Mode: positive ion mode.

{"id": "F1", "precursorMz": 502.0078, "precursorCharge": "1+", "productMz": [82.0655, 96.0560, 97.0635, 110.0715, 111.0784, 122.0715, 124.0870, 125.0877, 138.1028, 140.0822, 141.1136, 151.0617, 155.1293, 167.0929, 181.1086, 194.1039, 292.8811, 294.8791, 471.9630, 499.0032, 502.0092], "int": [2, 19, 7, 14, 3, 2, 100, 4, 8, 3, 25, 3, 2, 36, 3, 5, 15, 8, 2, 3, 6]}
Likely formula C17H21Br2N5O3 ([M+H]+, ion C17H22Br2N5O3+). Elutes at 6.8 min.
Fragment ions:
  m/z 96.0560 C4H6N3+
  m/z 110.0715 C5H8N3+
  m/z 124.0870 C6H10N3+
  m/z 138.1028 C7H12N3+
  m/z 141.1136 C6H13N4+
  m/z 167.0929 C7H11N4O+
  m/z 194.1039 C8H12N5O+
  m/z 292.8811 C8H7Br2O2+

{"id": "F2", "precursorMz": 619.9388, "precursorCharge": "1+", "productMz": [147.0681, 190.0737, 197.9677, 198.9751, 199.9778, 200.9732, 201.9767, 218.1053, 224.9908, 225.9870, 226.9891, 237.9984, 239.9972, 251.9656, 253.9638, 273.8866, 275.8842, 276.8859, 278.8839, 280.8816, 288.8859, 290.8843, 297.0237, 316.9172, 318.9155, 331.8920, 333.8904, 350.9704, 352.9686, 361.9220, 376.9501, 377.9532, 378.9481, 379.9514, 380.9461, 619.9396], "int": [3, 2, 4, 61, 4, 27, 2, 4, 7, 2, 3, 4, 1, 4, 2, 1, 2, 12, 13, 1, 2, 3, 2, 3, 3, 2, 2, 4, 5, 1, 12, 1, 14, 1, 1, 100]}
Likely formula C21H24Br3N3O4 ([M+H]+, ion C21H25Br3N3O4+). Likely class: Phenol ethers. Elutes at 7.0 min.
Fragment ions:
  m/z 198.9751 C8H8BrO+
  m/z 224.9908 C10H10BrO+
  m/z 225.9870 C9H9BrNO+
  m/z 237.9984 C9H9BrN3+
  m/z 251.9656 C10H7BrNO2+
  m/z 350.9704 C11H17Br2N2O+
  m/z 376.9501 C12H15Br2N2O2+
  m/z 619.9396 C21H25Br3N3O4+ (precursor)
Chance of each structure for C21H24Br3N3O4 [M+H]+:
  COc1ccc(CC(=NO)C(=O)NCCc2cc(Br)c(OCCCN)c(Br)c2)cc1Br 0.47
  COc1ccc(CC(=NO)C(=O)NCCCOc2c(Br)cc(CCN)cc2Br)cc1Br 0.18
  something else 0.35

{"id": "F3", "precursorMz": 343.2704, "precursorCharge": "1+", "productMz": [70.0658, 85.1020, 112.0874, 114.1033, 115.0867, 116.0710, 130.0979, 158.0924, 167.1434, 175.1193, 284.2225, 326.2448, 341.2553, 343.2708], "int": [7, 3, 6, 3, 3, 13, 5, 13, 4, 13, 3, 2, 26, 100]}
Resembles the [M+NH4]+ spectrum of a known compound (CCCCCCCCCCC(=O)NC(Cc1c[nH]cn1)C(=O)O, m/z 341.2547); the precursor differs by +H2. 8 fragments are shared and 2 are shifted. So [M+NH4]+ of C17H31N3O3. Treat the relationship as a lead only. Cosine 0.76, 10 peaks. Elutes at 7.0 min.
Fragment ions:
  m/z 70.0658 C4H8N+
  m/z 112.0874 C5H10N3+
  m/z 114.1033 C5H12N3+
  m/z 115.0867 C5H11N2O+
  m/z 116.0710 C5H10NO2+
  m/z 130.0979 C5H12N3O+
  m/z 158.0924 C6H12N3O2+
  m/z 175.1193 C6H15N4O2+
  m/z 284.2225 C16H30NO3+ loss of CH5N3
  m/z 326.2448 C17H32N3O3+ loss of NH3
  m/z 343.2708 C17H35N4O3+ (precursor)

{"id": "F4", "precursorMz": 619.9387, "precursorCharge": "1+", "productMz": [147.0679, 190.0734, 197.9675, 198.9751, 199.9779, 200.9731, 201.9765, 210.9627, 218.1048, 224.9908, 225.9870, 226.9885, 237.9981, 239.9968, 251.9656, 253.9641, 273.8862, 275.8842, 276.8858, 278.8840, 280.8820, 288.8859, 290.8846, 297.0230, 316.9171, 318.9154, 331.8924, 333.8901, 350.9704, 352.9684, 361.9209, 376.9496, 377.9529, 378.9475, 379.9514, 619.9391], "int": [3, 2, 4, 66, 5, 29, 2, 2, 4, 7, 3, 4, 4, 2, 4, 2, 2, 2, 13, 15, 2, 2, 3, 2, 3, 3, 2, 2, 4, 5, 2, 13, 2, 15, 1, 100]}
Likely formula C21H24Br3N3O4 ([M+H]+, ion C21H25Br3N3O4+). Likely class: Phenol ethers. Elutes at 7.1 min.
Fragment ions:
  m/z 197.9675 C6H5BrN3+
  m/z 198.9751 C8H8BrO+
  m/z 224.9908 C10H10BrO+
  m/z 225.9870 C9H9BrNO+
  m/z 237.9981 C9H9BrN3+
  m/z 251.9656 C10H7BrNO2+
  m/z 350.9704 C11H17Br2N2O+
  m/z 376.9496 C12H15Br2N2O2+
  m/z 619.9391 C21H25Br3N3O4+ (precursor)
Chance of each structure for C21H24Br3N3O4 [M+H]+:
  COc1ccc(CC(=NO)C(=O)NCCc2cc(Br)c(OCCCN)c(Br)c2)cc1Br 0.47
  COc1ccc(CC(=NO)C(=O)NCCCOc2c(Br)cc(CCN)cc2Br)cc1Br 0.18
  something else 0.35

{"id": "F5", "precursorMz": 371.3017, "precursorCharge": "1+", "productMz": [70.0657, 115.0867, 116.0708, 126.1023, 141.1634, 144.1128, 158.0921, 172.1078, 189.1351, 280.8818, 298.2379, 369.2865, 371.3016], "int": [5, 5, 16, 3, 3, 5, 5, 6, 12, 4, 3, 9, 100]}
Likely formula C19H38N4O3 ([M+H]+, ion C19H39N4O3+). Likely class: Carboxylic acids and derivatives. Elutes at 7.3 min.
Fragment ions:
  m/z 70.0657 C4H8N+
  m/z 115.0867 C5H11N2O+
  m/z 116.0708 C5H10NO2+
  m/z 126.1023 C6H12N3+
  m/z 141.1634 C10H21+
  m/z 144.1128 C6H14N3O+
  m/z 158.0921 C6H12N3O2+
  m/z 172.1078 C7H14N3O2+
  m/z 189.1351 C7H17N4O2+
  m/z 298.2379 C17H32NO3+ loss of C2H7N3
  m/z 371.3016 C19H39N4O3+ (precursor)
Chance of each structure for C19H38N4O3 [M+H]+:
  CCCCCCCCCCCC(=O)N(C)C(CCCN=C(N)N)C(=O)O (in silico) 0.06
  CCCCCCCCCCCC(=O)NC(CCCN(C)C(=N)N)C(=O)O (in silico) 0.06
  something else 0.88

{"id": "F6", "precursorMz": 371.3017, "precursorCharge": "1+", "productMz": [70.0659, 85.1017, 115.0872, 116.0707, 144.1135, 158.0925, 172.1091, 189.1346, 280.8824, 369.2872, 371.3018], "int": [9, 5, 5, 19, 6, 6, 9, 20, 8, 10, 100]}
Likely formula C19H38N4O3 ([M+H]+, ion C19H39N4O3+). Likely class: Carboxylic acids and derivatives. Elutes at 7.4 min.
Fragment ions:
  m/z 70.0659 C4H8N+
  m/z 85.1017 C6H13+
  m/z 115.0872 C5H11N2O+
  m/z 116.0707 C5H10NO2+
  m/z 144.1135 C6H14N3O+
  m/z 158.0925 C6H12N3O2+
  m/z 172.1091 C7H14N3O2+
  m/z 189.1346 C7H17N4O2+
  m/z 371.3018 C19H39N4O3+ (precursor)
Chance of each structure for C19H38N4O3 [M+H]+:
  CCCCCCCCCCCC(=O)N(C)C(CCCN=C(N)N)C(=O)O (in silico) 0.06
  CCCCCCCCCCCC(=O)NC(CCCN(C)C(=N)N)C(=O)O (in silico) 0.06
  something else 0.88

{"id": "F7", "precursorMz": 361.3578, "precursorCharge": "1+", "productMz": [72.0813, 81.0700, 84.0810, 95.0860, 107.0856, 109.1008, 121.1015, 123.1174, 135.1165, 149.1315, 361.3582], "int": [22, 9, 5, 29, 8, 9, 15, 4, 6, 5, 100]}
Likely formula C24H44N2 ([M+H]+, ion C24H45N2+). Elutes at 8.0 min.
Fragment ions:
  m/z 72.0813 C4H10N+
  m/z 81.0700 C6H9+
  m/z 84.0810 C5H10N+
  m/z 95.0860 C7H11+
  m/z 107.0856 C8H11+
  m/z 109.1008 C8H13+
  m/z 121.1015 C9H13+
  m/z 123.1174 C9H15+
  m/z 135.1165 C10H15+
  m/z 361.3582 C24H45N2+ (precursor)

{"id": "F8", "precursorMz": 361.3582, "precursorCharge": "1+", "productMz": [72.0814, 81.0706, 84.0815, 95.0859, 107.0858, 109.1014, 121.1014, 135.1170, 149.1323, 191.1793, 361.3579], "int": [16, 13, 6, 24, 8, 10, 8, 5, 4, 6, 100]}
Composition C24H45N2+; not identified further. Elutes at 8.1 min.
Fragment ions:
  m/z 72.0814 C4H10N+
  m/z 81.0706 C6H9+
  m/z 84.0815 C5H10N+
  m/z 95.0859 C7H11+
  m/z 107.0858 C8H11+
  m/z 109.1014 C8H13+
  m/z 121.1014 C9H13+
  m/z 135.1170 C10H15+
  m/z 149.1323 C11H17+
  m/z 191.1793 C14H23+
  m/z 361.3579 C24H45N2+ (precursor)

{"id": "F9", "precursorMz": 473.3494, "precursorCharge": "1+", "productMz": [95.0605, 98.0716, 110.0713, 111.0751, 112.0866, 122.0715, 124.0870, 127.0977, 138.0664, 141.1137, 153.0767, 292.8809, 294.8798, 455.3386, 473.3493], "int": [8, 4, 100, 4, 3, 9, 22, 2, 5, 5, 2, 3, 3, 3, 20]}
Composition C27H45N4O3+; not identified further. Elutes at 8.1 min.
Fragment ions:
  m/z 95.0605 C5H7N2+
  m/z 98.0716 C4H8N3+
  m/z 110.0713 C5H8N3+
  m/z 122.0715 C6H8N3+
  m/z 124.0870 C6H10N3+
  m/z 138.0664 C6H8N3O+
  m/z 141.1137 C6H13N4+
  m/z 473.3493 C27H45N4O3+ (precursor)

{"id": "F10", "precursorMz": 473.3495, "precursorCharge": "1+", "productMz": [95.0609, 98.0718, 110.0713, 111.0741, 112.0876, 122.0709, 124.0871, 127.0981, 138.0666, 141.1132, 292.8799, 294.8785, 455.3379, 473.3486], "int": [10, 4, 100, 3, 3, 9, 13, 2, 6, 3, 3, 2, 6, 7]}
Composition C27H45N4O3+; not identified further. Elutes at 8.2 min.
Fragment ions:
  m/z 95.0609 C5H7N2+
  m/z 98.0718 C4H8N3+
  m/z 110.0713 C5H8N3+
  m/z 122.0709 C6H8N3+
  m/z 124.0871 C6H10N3+
  m/z 138.0666 C6H8N3O+
  m/z 455.3379 C27H43N4O2+ loss of H2O
  m/z 473.3486 C27H45N4O3+ (precursor)

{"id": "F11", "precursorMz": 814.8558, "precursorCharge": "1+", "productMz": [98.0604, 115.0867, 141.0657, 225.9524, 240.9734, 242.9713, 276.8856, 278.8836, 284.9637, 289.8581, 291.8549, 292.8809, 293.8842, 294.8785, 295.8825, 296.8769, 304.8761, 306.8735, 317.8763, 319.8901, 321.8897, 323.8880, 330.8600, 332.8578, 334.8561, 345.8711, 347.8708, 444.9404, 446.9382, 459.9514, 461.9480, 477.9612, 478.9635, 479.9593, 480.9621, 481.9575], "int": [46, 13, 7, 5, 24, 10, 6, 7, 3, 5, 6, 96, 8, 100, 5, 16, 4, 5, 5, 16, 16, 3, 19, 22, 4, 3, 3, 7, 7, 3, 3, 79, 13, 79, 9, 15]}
Putatively Aerothionin (C24H26Br4N4O8, [M+H]+): COC1=C(Br)C(O)C2(C=C1Br)CC(C(=O)NCCCCNC(=O)C1=NOC3(C=C(Br)C(OC)=C(Br)C3O)C1)=NO2. Class: Azolines. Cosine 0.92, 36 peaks. Elutes at 8.4 min.

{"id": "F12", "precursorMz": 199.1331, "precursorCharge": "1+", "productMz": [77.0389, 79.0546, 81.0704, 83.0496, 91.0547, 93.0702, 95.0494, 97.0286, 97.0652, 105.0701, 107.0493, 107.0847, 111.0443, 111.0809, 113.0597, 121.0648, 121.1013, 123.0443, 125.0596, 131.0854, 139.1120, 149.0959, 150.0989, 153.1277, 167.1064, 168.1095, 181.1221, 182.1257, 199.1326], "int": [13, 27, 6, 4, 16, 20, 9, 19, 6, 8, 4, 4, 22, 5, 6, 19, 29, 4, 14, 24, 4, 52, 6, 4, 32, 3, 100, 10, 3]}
Composition C11H19O3+; not identified further. Elutes at 8.5 min.
Fragment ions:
  m/z 77.0389 C6H5+
  m/z 79.0546 C6H7+
  m/z 81.0704 C6H9+
  m/z 83.0496 C5H7O+
  m/z 91.0547 C7H7+
  m/z 93.0702 C7H9+
  m/z 95.0494 C6H7O+
  m/z 97.0286 C5H5O2+
  m/z 97.0652 C6H9O+
  m/z 105.0701 C8H9+ loss of C3H10O3
  m/z 107.0493 C7H7O+ loss of C4H12O2
  m/z 111.0443 C6H7O2+ loss of C5H12O
  m/z 111.0809 C7H11O+ loss of C4H8O2
  m/z 113.0597 C6H9O2+ loss of C5H10O
  m/z 121.0648 C8H9O+ loss of C3H10O2
  m/z 121.1013 C9H13+ loss of C2H6O3
  m/z 125.0596 C7H9O2+ loss of C4H10O
  m/z 131.0854 C10H11+ loss of CH8O3
  m/z 139.1120 C9H15O+ loss of C2H4O2
  m/z 149.0959 C10H13O+ loss of CH6O2
  m/z 167.1064 C10H15O2+ loss of CH4O
  m/z 181.1221 C11H17O2+ loss of H2O
  m/z 199.1326 C11H19O3+ (precursor)

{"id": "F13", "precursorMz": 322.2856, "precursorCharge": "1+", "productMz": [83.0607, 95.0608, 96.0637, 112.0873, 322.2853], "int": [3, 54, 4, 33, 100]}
Likely formula C19H35N3O ([M+H]+, ion C19H36N3O+). Likely class: Fatty Acyls. Elutes at 8.5 min.
Fragment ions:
  m/z 83.0607 C4H7N2+
  m/z 95.0608 C5H7N2+
  m/z 112.0873 C5H10N3+
  m/z 322.2853 C19H36N3O+ (precursor)
Chance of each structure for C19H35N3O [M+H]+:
  histamine-C14:0, CCCCCCCCCCCCCC(=O)NCCc1ncc[nH]1 0.17
  something else 0.83

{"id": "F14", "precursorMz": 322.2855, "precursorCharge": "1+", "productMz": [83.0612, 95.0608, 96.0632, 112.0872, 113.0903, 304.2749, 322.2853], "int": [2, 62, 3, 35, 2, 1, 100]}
Likely formula C19H35N3O ([M+H]+, ion C19H36N3O+). Likely class: Fatty Acyls. Elutes at 8.6 min.
Fragment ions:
  m/z 95.0608 C5H7N2+
  m/z 112.0872 C5H10N3+
  m/z 322.2853 C19H36N3O+ (precursor)
Chance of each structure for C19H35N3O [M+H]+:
  histamine-C14:0, CCCCCCCCCCCCCC(=O)NCCc1ncc[nH]1 0.17
  something else 0.83

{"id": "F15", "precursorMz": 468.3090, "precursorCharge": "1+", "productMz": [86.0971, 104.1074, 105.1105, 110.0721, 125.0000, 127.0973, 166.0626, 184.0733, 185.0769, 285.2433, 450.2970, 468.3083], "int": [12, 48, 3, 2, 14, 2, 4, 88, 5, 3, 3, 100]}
LPC 14:0, C22H46NO7P, [M+H]+; lysophosphatidylcholine by its class-specific fragments. Elutes at 8.6 min.
Fragment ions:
  m/z 86.0971 C5H12N+
  m/z 104.1074 C5H14NO+
  m/z 125.0000 C2H6O4P+
  m/z 166.0626 C5H13NO3P+
  m/z 184.0733 C5H15NO4P+
  m/z 468.3083 C22H47NO7P+ (precursor)

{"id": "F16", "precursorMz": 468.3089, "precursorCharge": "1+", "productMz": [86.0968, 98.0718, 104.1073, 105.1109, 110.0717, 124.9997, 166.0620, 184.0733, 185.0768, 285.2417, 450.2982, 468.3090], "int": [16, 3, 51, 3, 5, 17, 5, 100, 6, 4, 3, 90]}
Lipid: LPC 14:0 (C22H46NO7P, [M+H]+). The spectrum gives chain length, not branching or attachment site. Elutes at 8.7 min.
Fragment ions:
  m/z 86.0968 C5H12N+
  m/z 104.1073 C5H14NO+
  m/z 124.9997 C2H6O4P+
  m/z 184.0733 C5H15NO4P+
  m/z 468.3090 C22H47NO7P+ (precursor)

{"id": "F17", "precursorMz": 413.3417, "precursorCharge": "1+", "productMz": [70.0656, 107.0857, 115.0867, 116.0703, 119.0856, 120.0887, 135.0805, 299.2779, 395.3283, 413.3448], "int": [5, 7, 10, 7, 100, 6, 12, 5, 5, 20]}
Composition C28H45O2+; not identified further. Elutes at 8.7 min.
Fragment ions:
  m/z 107.0857 C8H11+
  m/z 119.0856 C9H11+
  m/z 135.0805 C9H11O+
  m/z 413.3448 C28H45O2+ (precursor)

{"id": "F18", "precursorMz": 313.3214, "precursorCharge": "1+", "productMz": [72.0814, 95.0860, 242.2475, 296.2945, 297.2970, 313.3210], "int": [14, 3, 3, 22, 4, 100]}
Likely formula C19H40N2O ([M+H]+, ion C19H41N2O+). Elutes at 8.8 min.
Fragment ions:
  m/z 72.0814 C4H10N+
  m/z 95.0860 C7H11+
  m/z 242.2475 C15H32NO+ loss of C4H9N
  m/z 296.2945 C19H38NO+ loss of NH3
  m/z 313.3210 C19H41N2O+ (precursor)

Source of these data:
Organism or sample type: Verongula (sponge)
Sample: material: frozen sponge tissue; extract: dichloromethane-methanol (1:1); setting: Florida Keys; method: C18 reversed phase, positive ESI, Bruker ImpactII Qq-TOF
Project: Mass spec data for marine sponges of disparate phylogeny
Tags: Marine sponge, Natural products
MassIVE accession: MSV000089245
